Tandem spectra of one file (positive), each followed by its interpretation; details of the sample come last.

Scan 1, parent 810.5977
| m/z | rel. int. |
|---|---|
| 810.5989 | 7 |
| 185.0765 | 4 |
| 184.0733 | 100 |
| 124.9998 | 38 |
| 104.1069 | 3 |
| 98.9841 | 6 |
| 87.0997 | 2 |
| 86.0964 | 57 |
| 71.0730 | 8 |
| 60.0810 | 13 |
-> Fragments are those of a phosphatidylcholine. Mass fits PC 38:4, C46H84NO8P, as [M+H]+. Eluted at 14.5 min.

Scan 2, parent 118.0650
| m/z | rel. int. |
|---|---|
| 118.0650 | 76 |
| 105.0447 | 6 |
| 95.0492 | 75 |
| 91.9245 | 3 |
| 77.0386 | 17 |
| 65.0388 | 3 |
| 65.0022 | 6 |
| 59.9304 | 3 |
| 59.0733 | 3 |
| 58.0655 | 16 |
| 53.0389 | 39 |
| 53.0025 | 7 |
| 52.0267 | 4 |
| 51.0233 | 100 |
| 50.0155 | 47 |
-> Fragment formulas: 53.0389 C4H5+, 51.0233 C4H3+. Ion formula C8H8N+; adduct and structure open. (p = 0.99). Eluted at 14.6 min.

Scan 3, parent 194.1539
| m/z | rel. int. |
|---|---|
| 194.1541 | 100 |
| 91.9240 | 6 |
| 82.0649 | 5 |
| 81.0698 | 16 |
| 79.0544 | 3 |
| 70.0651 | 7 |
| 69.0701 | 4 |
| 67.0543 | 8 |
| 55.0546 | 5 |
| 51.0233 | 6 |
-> Assigned ions: 81.0698 C6H9+, 67.0543 C5H7+. Ion formula C12H20NO+; adduct and structure open. (p = 0.94). Eluted at 14.6 min.

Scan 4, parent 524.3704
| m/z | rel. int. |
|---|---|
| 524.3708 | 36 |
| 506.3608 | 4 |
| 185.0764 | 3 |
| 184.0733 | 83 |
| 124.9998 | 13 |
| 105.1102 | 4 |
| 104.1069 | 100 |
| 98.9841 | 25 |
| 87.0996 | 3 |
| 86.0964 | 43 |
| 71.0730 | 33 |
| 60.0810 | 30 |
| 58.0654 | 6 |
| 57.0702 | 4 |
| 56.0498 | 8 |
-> Level 3: LPC 18:0 | C26H54NO7P | [M+H]+. Eluted at 14.5 min.

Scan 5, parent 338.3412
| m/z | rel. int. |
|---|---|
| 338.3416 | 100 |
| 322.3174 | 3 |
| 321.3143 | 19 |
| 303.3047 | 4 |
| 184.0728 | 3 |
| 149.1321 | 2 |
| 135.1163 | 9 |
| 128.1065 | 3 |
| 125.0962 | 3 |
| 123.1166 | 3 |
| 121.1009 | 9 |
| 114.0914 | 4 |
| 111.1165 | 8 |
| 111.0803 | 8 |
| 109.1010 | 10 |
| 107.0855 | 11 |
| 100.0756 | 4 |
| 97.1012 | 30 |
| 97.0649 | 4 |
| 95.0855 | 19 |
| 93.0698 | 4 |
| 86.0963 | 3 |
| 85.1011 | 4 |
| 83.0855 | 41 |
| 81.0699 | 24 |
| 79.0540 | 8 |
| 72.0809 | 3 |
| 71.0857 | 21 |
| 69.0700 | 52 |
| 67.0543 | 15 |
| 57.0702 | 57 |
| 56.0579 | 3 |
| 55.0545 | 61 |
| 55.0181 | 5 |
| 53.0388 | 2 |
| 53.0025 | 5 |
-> Peaks explained: 69.0700 C5H9+, 57.0702 C4H9+, 55.0545 C4H7+. C22H43NO, [M+H]+: FA 22:1 amide or an isomer (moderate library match). Eluted at 14.7 min.

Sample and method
Sample origin: Homo sapiens
Mass spectrometer: Q Exactive
Clinical group: first episode psychosis
Material: plasma
Project: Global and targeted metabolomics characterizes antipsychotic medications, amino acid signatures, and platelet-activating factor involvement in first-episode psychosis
